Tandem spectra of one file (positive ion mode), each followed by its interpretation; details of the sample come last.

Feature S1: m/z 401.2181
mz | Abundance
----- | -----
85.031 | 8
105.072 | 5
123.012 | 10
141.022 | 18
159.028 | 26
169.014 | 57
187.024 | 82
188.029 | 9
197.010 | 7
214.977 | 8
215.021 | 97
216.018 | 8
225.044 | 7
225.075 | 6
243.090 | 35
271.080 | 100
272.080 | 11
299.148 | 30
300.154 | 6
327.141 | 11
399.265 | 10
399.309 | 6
Ion C20H33O8+, likely [M+H]+ of C20H32O8; structure open. Confidence 0.96. It comes off at 378 s.
Peaks: 105.072: C8H9+; 159.028: C6H7O5+; 169.014: C7H5O5+; 187.024: C7H7O6+; 197.010: C8H5O6+; 215.021: C8H7O7+; 225.075: C11H13O5+; 271.080: C12H15O7+; 299.148: C15H23O6+; 327.141: C16H23O7+

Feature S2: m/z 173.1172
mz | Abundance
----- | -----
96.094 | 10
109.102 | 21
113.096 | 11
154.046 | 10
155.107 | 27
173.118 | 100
Ion C9H17O3+, likely [M+H]+ of C9H16O3; structure open. Confidence 0.90. It comes off at 379 s.
Peaks: 109.102: C8H13+; 113.096: C7H13O+; 155.107: C9H15O2+; 173.118: precursor
Candidates for C9H16O3 [M+H]+, with the chance of each: 4-butyl-4-hydroxyoxan-2-one, CCCCC1(O)CCOC(=O)C1: 0.05; FA 9:1+1O, O=CCCCCCCCC(=O)O: 0.05; 3-(1-hydroxyethyl)-5-propyloxolan-2-one, CCCC1CC(C(C)O)C(=O)O1: 0.04; none of these: 0.86

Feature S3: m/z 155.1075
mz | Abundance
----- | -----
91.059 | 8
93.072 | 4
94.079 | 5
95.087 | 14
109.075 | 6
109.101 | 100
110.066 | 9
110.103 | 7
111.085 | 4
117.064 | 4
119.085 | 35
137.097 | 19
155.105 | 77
Composition C9H15O2+; not identified further. Confidence 1.00. It comes off at 381 s.
Peaks: 95.087: C7H11+; 109.101: C8H13+; 119.085: C9H11+; 137.097: C9H13O+; 155.105: precursor

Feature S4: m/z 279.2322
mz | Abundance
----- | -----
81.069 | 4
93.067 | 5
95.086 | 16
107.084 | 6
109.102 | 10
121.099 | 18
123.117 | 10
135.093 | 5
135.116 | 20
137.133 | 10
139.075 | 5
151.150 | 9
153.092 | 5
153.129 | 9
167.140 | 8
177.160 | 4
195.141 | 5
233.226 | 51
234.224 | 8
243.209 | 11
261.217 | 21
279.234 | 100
Composition C18H31O2+; not identified further. Confidence 1.00. It comes off at 387 s.
Peaks: 81.069: C6H9+; 95.086: C7H11+; 107.084: C8H11+; 109.102: C8H13+; 123.117: C9H15+; 135.116: C10H15+; 137.133: C10H17+; 139.075: C8H11O2+; 153.092: C9H13O2+; 153.129: C10H17O+; 233.226: C17H29+; 243.209: C18H27+; 279.234: precursor

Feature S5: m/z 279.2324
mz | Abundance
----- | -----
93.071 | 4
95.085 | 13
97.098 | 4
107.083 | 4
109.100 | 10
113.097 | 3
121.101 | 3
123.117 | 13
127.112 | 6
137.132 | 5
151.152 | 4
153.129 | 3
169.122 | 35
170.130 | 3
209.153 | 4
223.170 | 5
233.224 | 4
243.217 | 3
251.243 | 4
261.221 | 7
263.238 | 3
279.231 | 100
Composition C18H31O2+; not identified further. Confidence 1.00. It comes off at 391 s.
Peaks: 93.071: C7H9+; 95.085: C7H11+; 109.100: C8H13+; 113.097: C7H13O+; 121.101: C9H13+; 123.117: C9H15+; 127.112: C8H15O+; 137.132: C10H17+; 153.129: C10H17O+; 169.122: C10H17O2+; 209.153: C13H21O2+; 223.170: C14H23O2+; 233.224: C17H29+; 261.221: C18H29O+; 279.231: precursor

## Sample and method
Species: Homo sapiens
MS platform: maXis
Sample: treatment: decomposition of donor body outdoors; clinical group: deceased; method: reverse phase C18, positive ESI, maXis II; extract: 80% methanol; material: skin swab
Project: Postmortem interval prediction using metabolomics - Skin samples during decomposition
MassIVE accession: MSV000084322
